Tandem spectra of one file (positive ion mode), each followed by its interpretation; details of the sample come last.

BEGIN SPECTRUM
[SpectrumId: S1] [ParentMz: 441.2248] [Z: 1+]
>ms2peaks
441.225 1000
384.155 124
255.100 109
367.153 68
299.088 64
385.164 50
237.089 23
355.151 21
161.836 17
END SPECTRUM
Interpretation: The ion is C24H34NaO6+. This ion alone may not settle the call. RT = 399 s.
Peak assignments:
  m/z 237.089 C14H14NaO2+
  m/z 255.100 C14H16NaO3+ (loss of C10H18O3)
  m/z 299.088 C15H16NaO5+ (loss of C9H18O)
  m/z 355.151 C19H24NaO5+ (loss of C5H10O)
  m/z 367.153 C20H24NaO5+ (loss of C4H10O)
  m/z 384.155 C20H25NaO6+•
  m/z 441.225 C24H34NaO6+ (precursor)

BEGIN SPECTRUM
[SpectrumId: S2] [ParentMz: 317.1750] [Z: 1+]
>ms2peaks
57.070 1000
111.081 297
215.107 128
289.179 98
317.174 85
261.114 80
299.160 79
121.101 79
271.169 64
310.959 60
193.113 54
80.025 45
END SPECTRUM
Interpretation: The ion is C19H25O4+. RT = 400 s.
Peak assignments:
  m/z 57.070 C4H9+
  m/z 111.081 C7H11O+
  m/z 121.101 C9H13+ (loss of C10H12O4)
  m/z 215.107 C14H15O2+ (loss of C5H10O2)
  m/z 271.169 C18H23O2+ (loss of CH2O2)
  m/z 289.179 C18H25O3+ (loss of CO)
  m/z 317.174 C19H25O4+ (precursor)

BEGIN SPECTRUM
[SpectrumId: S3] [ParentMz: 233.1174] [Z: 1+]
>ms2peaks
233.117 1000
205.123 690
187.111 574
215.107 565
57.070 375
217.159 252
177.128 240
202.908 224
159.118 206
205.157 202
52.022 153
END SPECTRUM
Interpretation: The ion is C14H17O3+. RT = 401 s.
Peak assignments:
  m/z 57.070 C4H9+ (loss of C10H8O3)
  m/z 177.128 C12H17O+ (loss of C2O2)
  m/z 187.111 C13H15O+ (loss of CH2O2)
  m/z 205.123 C13H17O2+ (loss of CO)
  m/z 215.107 C14H15O2+ (loss of H2O)
  m/z 233.117 C14H17O3+ (precursor)

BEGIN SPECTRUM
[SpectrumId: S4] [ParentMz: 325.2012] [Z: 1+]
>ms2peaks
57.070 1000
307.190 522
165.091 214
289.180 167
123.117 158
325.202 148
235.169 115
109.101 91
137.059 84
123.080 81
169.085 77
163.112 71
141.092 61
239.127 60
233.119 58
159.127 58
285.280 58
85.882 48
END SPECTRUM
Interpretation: The ion is C18H29O5+. RT = 406 s.
Peak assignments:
  m/z 57.070 C4H9+
  m/z 109.101 C8H13+
  m/z 123.080 C8H11O+
  m/z 123.117 C9H15+
  m/z 137.059 C8H9O2+ (loss of C10H20O3)
  m/z 141.092 C8H13O2+ (loss of C10H16O3)
  m/z 163.112 C11H15O+ (loss of C7H14O4)
  m/z 165.091 C10H13O2+ (loss of C8H16O3)
  m/z 169.085 C9H13O3+ (loss of C9H16O2)
  m/z 235.169 C15H23O2+ (loss of C3H6O3)
  m/z 239.127 C13H19O4+ (loss of C5H10O)
  m/z 289.180 C18H25O3+ (loss of 2 H2O)
  m/z 307.190 C18H27O4+ (loss of H2O)
  m/z 325.202 C18H29O5+ (precursor)

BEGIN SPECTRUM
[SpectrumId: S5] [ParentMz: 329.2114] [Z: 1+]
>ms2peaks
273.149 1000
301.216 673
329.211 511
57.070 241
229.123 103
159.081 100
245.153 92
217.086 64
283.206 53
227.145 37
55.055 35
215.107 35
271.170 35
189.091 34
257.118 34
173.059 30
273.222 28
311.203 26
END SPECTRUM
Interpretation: The ion is C21H29O3+. RT = 413 s.
Peak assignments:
  m/z 57.070 C4H9+
  m/z 159.081 C11H11O+ (loss of C10H18O2)
  m/z 217.086 C13H13O3+ (loss of C8H16)
  m/z 229.123 C15H17O2+ (loss of C6H12O)
  m/z 245.153 C16H21O2+ (loss of C5H8O)
  m/z 273.149 C17H21O3+ (loss of C4H8)
  m/z 283.206 C20H27O+ (loss of CH2O2)
  m/z 301.216 C20H29O2+ (loss of CO)
  m/z 329.211 C21H29O3+ (precursor)

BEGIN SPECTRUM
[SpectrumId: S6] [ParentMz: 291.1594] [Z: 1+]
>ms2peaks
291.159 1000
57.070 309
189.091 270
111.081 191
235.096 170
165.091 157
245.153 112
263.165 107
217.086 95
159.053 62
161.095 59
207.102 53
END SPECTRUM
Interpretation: C17H23O4+; most likely C17H22O4 as [M+H]+. No structure assigned. RT = 414 s.
Peak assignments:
  m/z 57.070 C4H9+
  m/z 111.081 C7H11O+ (loss of C10H12O3)
  m/z 161.095 C11H13O+ (loss of C6H10O3)
  m/z 165.091 C10H13O2+ (loss of C7H10O2)
  m/z 189.091 C12H13O2+ (loss of C5H10O2)
  m/z 207.102 C12H15O3+ (loss of C5H8O)
  m/z 217.086 C13H13O3+ (loss of C4H10O)
  m/z 235.096 C13H15O4+ (loss of C4H8)
  m/z 245.153 C16H21O2+ (loss of CH2O2)
  m/z 263.165 C16H23O3+ (loss of CO)
  m/z 291.159 C17H23O4+ (precursor)

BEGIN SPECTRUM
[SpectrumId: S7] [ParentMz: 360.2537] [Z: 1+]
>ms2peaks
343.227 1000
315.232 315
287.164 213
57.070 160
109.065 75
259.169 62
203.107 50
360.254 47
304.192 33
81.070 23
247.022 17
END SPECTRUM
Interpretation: The ion is C22H34NO3+. RT = 415 s.
Peak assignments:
  m/z 57.070 C4H9+
  m/z 109.065 C7H9O+
  m/z 203.107 C13H15O2+ (loss of C9H19NO)
  m/z 259.169 C17H23O2+ (loss of C5H11NO)
  m/z 287.164 C18H23O3+ (loss of C4H11N)
  m/z 315.232 C21H31O2+ (loss of CH3NO)
  m/z 343.227 C22H31O3+ (loss of NH3)
  m/z 360.254 C22H34NO3+ (precursor)

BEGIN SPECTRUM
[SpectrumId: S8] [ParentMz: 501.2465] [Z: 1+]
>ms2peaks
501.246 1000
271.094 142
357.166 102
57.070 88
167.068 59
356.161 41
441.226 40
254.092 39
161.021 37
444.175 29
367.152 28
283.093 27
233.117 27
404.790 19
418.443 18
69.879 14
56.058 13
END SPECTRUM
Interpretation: C26H38NaO8+; most likely C26H38O8 as [M+Na]+. No structure assigned. RT = 421 s.
Peak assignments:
  m/z 57.070 C4H9+
  m/z 161.021 C7H6NaO3+
  m/z 167.068 C7H12NaO3+
  m/z 233.117 C14H17O3+
  m/z 254.092 C14H15NaO3+•
  m/z 271.094 C14H16NaO4+
  m/z 283.093 C15H16NaO4+
  m/z 356.161 C19H25NaO5+•
  m/z 357.166 C19H26NaO5+ (loss of C7H12O3)
  m/z 367.152 C20H24NaO5+ (loss of C6H14O3)
  m/z 441.226 C24H34NaO6+ (loss of C2H4O2)
  m/z 444.175 C22H29NaO8+•
  m/z 501.246 C26H38NaO8+ (precursor)

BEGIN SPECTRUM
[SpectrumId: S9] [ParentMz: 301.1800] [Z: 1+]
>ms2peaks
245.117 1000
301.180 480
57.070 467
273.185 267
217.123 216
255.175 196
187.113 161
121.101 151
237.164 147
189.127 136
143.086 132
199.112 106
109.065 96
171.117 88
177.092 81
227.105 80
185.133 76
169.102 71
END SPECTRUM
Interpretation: The ion is C19H25O3+. RT = 421 s.
Peak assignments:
  m/z 57.070 C4H9+
  m/z 109.065 C7H9O+ (loss of C12H16O2)
  m/z 121.101 C9H13+ (loss of C10H12O3)
  m/z 143.086 C11H11+ (loss of C8H14O3)
  m/z 169.102 C13H13+ (loss of C6H12O3)
  m/z 171.117 C13H15+ (loss of C6H10O3)
  m/z 185.133 C14H17+ (loss of C5H8O3)
  m/z 187.113 C13H15O+ (loss of C6H10O2)
  m/z 189.127 C13H17O+ (loss of C6H8O2)
  m/z 199.112 C14H15O+ (loss of C5H10O2)
  m/z 217.123 C14H17O2+ (loss of C5H8O)
  m/z 237.164 C18H21+ (loss of CH2O2 + H2O)
  m/z 245.117 C15H17O3+ (loss of C4H8)
  m/z 255.175 C18H23O+ (loss of CH2O2)
  m/z 273.185 C18H25O2+ (loss of CO)
  m/z 301.180 C19H25O3+ (precursor)

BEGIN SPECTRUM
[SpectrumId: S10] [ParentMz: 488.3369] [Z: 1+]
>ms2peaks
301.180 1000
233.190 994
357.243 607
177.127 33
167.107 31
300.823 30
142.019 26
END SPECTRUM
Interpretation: Ion formula probably C29H46NO5+. Class: Benzene and substituted derivatives. RT = 425 s.
Peak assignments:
  m/z 233.190 C16H25O+
  m/z 301.180 C19H25O3+ (loss of C10H21NO2)
  m/z 357.243 C23H33O3+ (loss of C6H13NO2)

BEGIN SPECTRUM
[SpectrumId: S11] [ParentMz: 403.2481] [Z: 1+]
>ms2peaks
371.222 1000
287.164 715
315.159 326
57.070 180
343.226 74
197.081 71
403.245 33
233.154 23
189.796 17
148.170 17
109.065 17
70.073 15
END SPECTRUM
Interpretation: C24H35O5+; most likely C24H34O5 as [M+H]+. No structure assigned. RT = 425 s.
Peak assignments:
  m/z 57.070 C4H9+
  m/z 197.081 C10H13O4+
  m/z 287.164 C18H23O3+ (loss of C6H12O2)
  m/z 315.159 C19H23O4+ (loss of C5H12O)
  m/z 343.226 C22H31O3+ (loss of C2H4O2)
  m/z 371.222 C23H31O4+ (loss of CH4O)
  m/z 403.245 C24H35O5+ (precursor)

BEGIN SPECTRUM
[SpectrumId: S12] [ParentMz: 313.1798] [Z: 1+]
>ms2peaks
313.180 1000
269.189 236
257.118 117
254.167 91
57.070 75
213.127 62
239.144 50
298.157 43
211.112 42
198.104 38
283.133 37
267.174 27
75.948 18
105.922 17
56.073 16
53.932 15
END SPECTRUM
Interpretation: The ion is C20H25O3+. RT = 426 s.
Peak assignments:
  m/z 57.070 C4H9+
  m/z 198.104 C14H14O+•
  m/z 211.112 C15H15O+ (loss of C5H10O2)
  m/z 213.127 C15H17O+ (loss of C5H8O2)
  m/z 239.144 C17H19O+ (loss of C3H6O2)
  m/z 254.167 C18H22O+•
  m/z 257.118 C16H17O3+ (loss of C4H8)
  m/z 267.174 C19H23O+ (loss of CH2O2)
  m/z 269.189 C19H25O+ (loss of CO2)
  m/z 283.133 C18H19O3+ (loss of C2H6)
  m/z 298.157 C19H22O3+•
  m/z 313.180 C20H25O3+ (precursor)

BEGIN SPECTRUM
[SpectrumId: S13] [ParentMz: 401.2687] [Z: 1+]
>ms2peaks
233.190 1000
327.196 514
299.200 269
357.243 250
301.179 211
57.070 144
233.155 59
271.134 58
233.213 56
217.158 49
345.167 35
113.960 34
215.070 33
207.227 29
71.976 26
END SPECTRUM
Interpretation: C25H37O4+; most likely C25H36O4 as [M+H]+. No structure assigned. RT = 426 s.
Peak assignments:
  m/z 57.070 C4H9+
  m/z 217.158 C15H21O+ (loss of C10H16O3)
  m/z 233.190 C16H25O+ (loss of C9H12O3)
  m/z 299.200 C20H27O2+ (loss of C5H10O2)
  m/z 301.179 C19H25O3+ (loss of C6H12O)
  m/z 327.196 C21H27O3+ (loss of C4H10O)
  m/z 357.243 C23H33O3+ (loss of C2H4O)

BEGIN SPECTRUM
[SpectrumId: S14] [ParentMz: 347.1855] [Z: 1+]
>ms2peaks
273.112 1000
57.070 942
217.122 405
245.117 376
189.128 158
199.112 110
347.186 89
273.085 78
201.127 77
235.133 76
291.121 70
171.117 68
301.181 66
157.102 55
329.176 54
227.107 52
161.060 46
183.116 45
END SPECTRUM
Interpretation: The ion is C20H27O5+. RT = 429 s.
Peak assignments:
  m/z 57.070 C4H9+
  m/z 157.102 C12H13+ (loss of C8H14O5)
  m/z 161.060 C10H9O2+ (loss of C10H18O3)
  m/z 171.117 C13H15+ (loss of C7H12O5)
  m/z 183.116 C14H15+ (loss of C6H12O5)
  m/z 189.128 C13H17O+ (loss of C7H10O4)
  m/z 199.112 C14H15O+ (loss of C6H12O4)
  m/z 201.127 C14H17O+ (loss of C6H10O4)
  m/z 217.122 C14H17O2+ (loss of C6H10O3)
  m/z 227.107 C15H15O2+ (loss of C5H12O3)
  m/z 235.133 C14H19O3+ (loss of C6H8O2)
  m/z 245.117 C15H17O3+ (loss of C5H10O2)
  m/z 273.112 C16H17O4+ (loss of C4H10O)
  m/z 301.181 C19H25O3+ (loss of CH2O2)
  m/z 347.186 C20H27O5+ (precursor)

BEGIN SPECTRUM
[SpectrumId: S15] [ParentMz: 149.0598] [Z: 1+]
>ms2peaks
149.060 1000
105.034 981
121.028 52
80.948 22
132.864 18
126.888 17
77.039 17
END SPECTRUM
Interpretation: The ion is C9H9O2+. RT = 438 s.
Structure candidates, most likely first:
  22% 2-Hydroxyethyl benzoate, O=C(OCCO)c1ccccc1 as [M+H-H2O]+
  5% Vinyl benzoate, C=COC(=O)c1ccccc1 as [M+H]+
  4% Cinnamic acid, O=C(O)C=Cc1ccccc1 as [M+H]+
  69% none of these
Peak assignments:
  m/z 105.034 C7H5O+ (loss of C2H4O)
  m/z 121.028 C7H5O2+ (loss of C2H4)
  m/z 149.060 C9H9O2+ (precursor)

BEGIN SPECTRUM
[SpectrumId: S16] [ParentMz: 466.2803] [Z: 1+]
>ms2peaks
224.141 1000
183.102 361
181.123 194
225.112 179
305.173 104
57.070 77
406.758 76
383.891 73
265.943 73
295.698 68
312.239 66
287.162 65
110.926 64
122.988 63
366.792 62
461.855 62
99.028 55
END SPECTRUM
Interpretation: No annotation. RT = 443 s

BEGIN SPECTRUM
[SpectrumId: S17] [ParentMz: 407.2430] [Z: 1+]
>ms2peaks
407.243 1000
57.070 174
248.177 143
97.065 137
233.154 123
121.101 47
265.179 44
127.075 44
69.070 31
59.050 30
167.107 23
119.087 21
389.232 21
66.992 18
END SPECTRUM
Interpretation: The ion is C23H35O6+. RT = 454 s.
Peak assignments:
  m/z 57.070 C4H9+
  m/z 59.050 C3H7O+
  m/z 69.070 C5H9+
  m/z 97.065 C6H9O+
  m/z 121.101 C9H13+
  m/z 127.075 C7H11O2+
  m/z 167.107 C10H15O2+
  m/z 233.154 C15H21O2+ (loss of C8H14O4)
  m/z 248.177 C16H24O2+•
  m/z 265.179 C16H25O3+ (loss of C7H10O3)
  m/z 389.232 C23H33O5+ (loss of H2O)
  m/z 407.243 C23H35O6+ (precursor)

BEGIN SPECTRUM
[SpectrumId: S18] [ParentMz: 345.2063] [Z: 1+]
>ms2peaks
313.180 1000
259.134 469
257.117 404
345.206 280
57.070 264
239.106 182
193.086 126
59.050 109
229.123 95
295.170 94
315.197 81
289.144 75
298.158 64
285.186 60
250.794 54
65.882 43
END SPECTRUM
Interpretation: The ion is C21H29O4+. RT = 463 s.
Peak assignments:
  m/z 57.070 C4H9+
  m/z 59.050 C3H7O+
  m/z 193.086 C11H13O3+ (loss of C10H16O)
  m/z 229.123 C15H17O2+ (loss of C6H12O2)
  m/z 257.117 C16H17O3+ (loss of C5H12O)
  m/z 259.134 C16H19O3+ (loss of C5H10O)
  m/z 285.186 C19H25O2+ (loss of C2H4O2)
  m/z 289.144 C17H21O4+ (loss of C4H8)
  m/z 295.170 C20H23O2+ (loss of CH6O2)
  m/z 313.180 C20H25O3+ (loss of CH4O)
  m/z 315.197 C20H27O3+ (loss of CH2O)
  m/z 345.206 C21H29O4+ (precursor)

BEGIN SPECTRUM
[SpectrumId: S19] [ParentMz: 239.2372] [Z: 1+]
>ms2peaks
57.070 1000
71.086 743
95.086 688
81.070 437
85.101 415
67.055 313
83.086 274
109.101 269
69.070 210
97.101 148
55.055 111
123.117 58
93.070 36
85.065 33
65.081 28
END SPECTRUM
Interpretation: The ion is C16H31O+. Class: Fatty Acyls. RT = 467 s.
Peak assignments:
  m/z 55.055 C4H7+ (loss of C12H24O)
  m/z 57.070 C4H9+ (loss of C12H22O)
  m/z 67.055 C5H7+ (loss of C11H24O)
  m/z 69.070 C5H9+ (loss of C11H22O)
  m/z 71.086 C5H11+ (loss of C11H20O)
  m/z 81.070 C6H9+ (loss of C10H22O)
  m/z 83.086 C6H11+ (loss of C10H20O)
  m/z 85.101 C6H13+ (loss of C10H18O)
  m/z 95.086 C7H11+ (loss of C9H20O)
  m/z 97.101 C7H13+ (loss of C9H18O)
  m/z 109.101 C8H13+ (loss of C8H18O)
  m/z 123.117 C9H15+ (loss of C7H16O)

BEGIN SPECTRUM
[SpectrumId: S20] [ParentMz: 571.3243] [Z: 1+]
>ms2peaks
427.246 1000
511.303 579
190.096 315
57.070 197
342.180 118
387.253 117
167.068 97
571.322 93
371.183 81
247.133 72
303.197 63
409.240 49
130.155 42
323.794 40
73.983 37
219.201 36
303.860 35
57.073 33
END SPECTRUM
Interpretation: C31H48NaO8+; most likely C31H48O8 as [M+Na]+. No structure assigned. RT = 484 s.
Peak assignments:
  m/z 57.070 C4H9+
  m/z 167.068 C7H12NaO3+
  m/z 247.133 C15H19O3+
  m/z 342.180 C19H27NaO4+•
  m/z 371.183 C20H28NaO5+
  m/z 387.253 C24H35O4+ (loss of C7H13NaO4)
  m/z 511.303 C29H44NaO6+ (loss of C2H4O2)
  m/z 571.322 C31H48NaO8+ (precursor)

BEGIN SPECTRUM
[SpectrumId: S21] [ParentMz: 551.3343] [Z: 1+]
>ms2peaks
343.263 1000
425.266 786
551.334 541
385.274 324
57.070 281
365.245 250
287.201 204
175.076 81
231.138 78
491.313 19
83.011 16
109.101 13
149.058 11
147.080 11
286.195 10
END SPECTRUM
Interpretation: C32H48NaO6+; most likely C32H48O6 as [M+Na]+. No structure assigned. RT = 493 s.
Peak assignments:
  m/z 57.070 C4H9+
  m/z 175.076 C11H11O2+
  m/z 231.138 C15H19O2+
  m/z 287.201 C19H27O2+
  m/z 343.263 C23H35O2+
  m/z 365.245 C23H34NaO2+ (loss of C9H14O4)
  m/z 385.274 C25H37O3+ (loss of C7H11NaO3)
  m/z 425.266 C25H38NaO4+ (loss of C7H10O2)
  m/z 551.334 C32H48NaO6+ (precursor)

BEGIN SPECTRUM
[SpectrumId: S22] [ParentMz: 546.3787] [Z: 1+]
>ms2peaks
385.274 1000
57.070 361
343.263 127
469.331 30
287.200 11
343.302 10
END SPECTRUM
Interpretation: The ion is C32H52NO6+. Class: Prenol lipids. RT = 495 s.
Peak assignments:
  m/z 57.070 C4H9+
  m/z 343.263 C23H35O2+
  m/z 385.274 C25H37O3+ (loss of C7H15NO3)

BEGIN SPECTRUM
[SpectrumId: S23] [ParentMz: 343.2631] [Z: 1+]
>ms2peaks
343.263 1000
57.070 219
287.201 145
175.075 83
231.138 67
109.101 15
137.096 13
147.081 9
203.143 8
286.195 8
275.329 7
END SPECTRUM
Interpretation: The ion is C23H35O2+. RT = 495 s.
Peak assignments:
  m/z 57.070 C4H9+
  m/z 109.101 C8H13+
  m/z 137.096 C9H13O+
  m/z 147.081 C10H11O+ (loss of C13H24O)
  m/z 175.075 C11H11O2+ (loss of C12H24)
  m/z 231.138 C15H19O2+ (loss of C8H16)
  m/z 287.201 C19H27O2+ (loss of C4H8)
  m/z 343.263 C23H35O2+ (precursor)

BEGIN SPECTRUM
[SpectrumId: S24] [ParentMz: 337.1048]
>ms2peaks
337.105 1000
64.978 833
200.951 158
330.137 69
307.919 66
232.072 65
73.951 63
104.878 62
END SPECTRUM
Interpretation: Unknown. RT = 498 s

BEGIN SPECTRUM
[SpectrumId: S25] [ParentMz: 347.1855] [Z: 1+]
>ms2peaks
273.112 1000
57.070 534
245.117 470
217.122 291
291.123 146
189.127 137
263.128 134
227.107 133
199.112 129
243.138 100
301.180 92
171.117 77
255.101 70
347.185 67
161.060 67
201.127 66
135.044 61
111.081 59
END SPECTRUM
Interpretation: The ion is C20H27O5+. RT = 499 s.
Peak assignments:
  m/z 57.070 C4H9+
  m/z 111.081 C7H11O+
  m/z 135.044 C8H7O2+
  m/z 161.060 C10H9O2+ (loss of C10H18O3)
  m/z 171.117 C13H15+ (loss of C7H12O5)
  m/z 189.127 C13H17O+ (loss of C7H10O4)
  m/z 199.112 C14H15O+ (loss of C6H12O4)
  m/z 201.127 C14H17O+ (loss of C6H10O4)
  m/z 217.122 C14H17O2+ (loss of C6H10O3)
  m/z 227.107 C15H15O2+ (loss of C5H12O3)
  m/z 243.138 C16H19O2+ (loss of C4H8O3)
  m/z 245.117 C15H17O3+ (loss of C5H10O2)
  m/z 263.128 C15H19O4+ (loss of C5H8O)
  m/z 273.112 C16H17O4+ (loss of C4H10O)
  m/z 291.123 C16H19O5+ (loss of C4H8)
  m/z 301.180 C19H25O3+ (loss of CH2O2)
  m/z 347.185 C20H27O5+ (precursor)

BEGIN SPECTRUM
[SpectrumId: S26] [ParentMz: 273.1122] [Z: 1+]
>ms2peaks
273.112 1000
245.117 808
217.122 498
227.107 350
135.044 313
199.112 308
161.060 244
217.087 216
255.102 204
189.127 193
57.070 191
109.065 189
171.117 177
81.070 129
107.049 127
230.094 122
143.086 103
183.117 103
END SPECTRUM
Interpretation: The ion is C16H17O4+. RT = 500 s.
Peak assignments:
  m/z 57.070 C4H9+
  m/z 81.070 C6H9+ (loss of C10H8O4)
  m/z 107.049 C7H7O+ (loss of C9H10O3)
  m/z 109.065 C7H9O+ (loss of C9H8O3)
  m/z 135.044 C8H7O2+ (loss of C8H10O2)
  m/z 143.086 C11H11+ (loss of C5H6O4)
  m/z 161.060 C10H9O2+ (loss of C6H8O2)
  m/z 171.117 C13H15+ (loss of C3H2O4)
  m/z 183.117 C14H15+ (loss of C2H2O4)
  m/z 189.127 C13H17O+ (loss of C3O3)
  m/z 199.112 C14H15O+ (loss of C2H2O3)
  m/z 217.122 C14H17O2+ (loss of C2O2)
  m/z 227.107 C15H15O2+ (loss of CH2O2)
  m/z 230.094 C14H14O3+•
  m/z 245.117 C15H17O3+ (loss of CO)
  m/z 255.102 C16H15O3+ (loss of H2O)
  m/z 273.112 C16H17O4+ (precursor)

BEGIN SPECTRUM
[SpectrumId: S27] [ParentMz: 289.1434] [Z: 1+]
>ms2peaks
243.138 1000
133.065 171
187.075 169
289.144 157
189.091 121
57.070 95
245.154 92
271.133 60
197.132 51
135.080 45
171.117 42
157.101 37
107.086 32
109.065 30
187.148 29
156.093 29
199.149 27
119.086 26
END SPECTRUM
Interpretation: The ion is C17H21O4+. RT = 501 s.
Peak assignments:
  m/z 57.070 C4H9+
  m/z 133.065 C9H9O+ (loss of C8H12O3)
  m/z 135.080 C9H11O+ (loss of C8H10O3)
  m/z 171.117 C13H15+ (loss of C4H6O4)
  m/z 187.075 C12H11O2+ (loss of C5H10O2)
  m/z 189.091 C12H13O2+ (loss of C5H8O2)
  m/z 197.132 C15H17+ (loss of C2H4O4)
  m/z 243.138 C16H19O2+ (loss of CH2O2)
  m/z 245.154 C16H21O2+ (loss of CO2)
  m/z 271.133 C17H19O3+ (loss of H2O)
  m/z 289.144 C17H21O4+ (precursor)

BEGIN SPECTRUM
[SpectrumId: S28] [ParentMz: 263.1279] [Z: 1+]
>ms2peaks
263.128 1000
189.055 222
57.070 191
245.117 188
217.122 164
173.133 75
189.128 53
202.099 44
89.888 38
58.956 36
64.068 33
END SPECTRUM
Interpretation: The ion is C15H19O4+. RT = 502 s.
Peak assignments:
  m/z 57.070 C4H9+
  m/z 173.133 C13H17+ (loss of C2H2O4)
  m/z 189.055 C11H9O3+ (loss of C4H10O)
  m/z 202.099 C13H14O2+•
  m/z 217.122 C14H17O2+ (loss of CH2O2)
  m/z 245.117 C15H17O3+ (loss of H2O)
  m/z 263.128 C15H19O4+ (precursor)

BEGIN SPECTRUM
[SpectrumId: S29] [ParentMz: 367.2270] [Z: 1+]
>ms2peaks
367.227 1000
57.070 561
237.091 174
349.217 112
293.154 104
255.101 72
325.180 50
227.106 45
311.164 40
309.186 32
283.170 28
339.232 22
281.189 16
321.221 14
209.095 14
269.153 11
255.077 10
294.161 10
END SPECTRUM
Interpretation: The ion is C24H31O3+. RT = 502 s.
Peak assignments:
  m/z 57.070 C4H9+
  m/z 227.106 C15H15O2+ (loss of C9H16O)
  m/z 237.091 C16H13O2+ (loss of C8H18O)
  m/z 255.101 C16H15O3+ (loss of C8H16)
  m/z 283.170 C19H23O2+ (loss of C5H8O)
  m/z 293.154 C20H21O2+ (loss of C4H10O)
  m/z 309.186 C21H25O2+ (loss of C3H6O)
  m/z 311.164 C20H23O3+ (loss of C4H8)
  m/z 325.180 C21H25O3+ (loss of C3H6)
  m/z 349.217 C24H29O2+ (loss of H2O)
  m/z 367.227 C24H31O3+ (precursor)

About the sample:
Source given for the study: environmental samples
MS platform: Q Exactive
Sample: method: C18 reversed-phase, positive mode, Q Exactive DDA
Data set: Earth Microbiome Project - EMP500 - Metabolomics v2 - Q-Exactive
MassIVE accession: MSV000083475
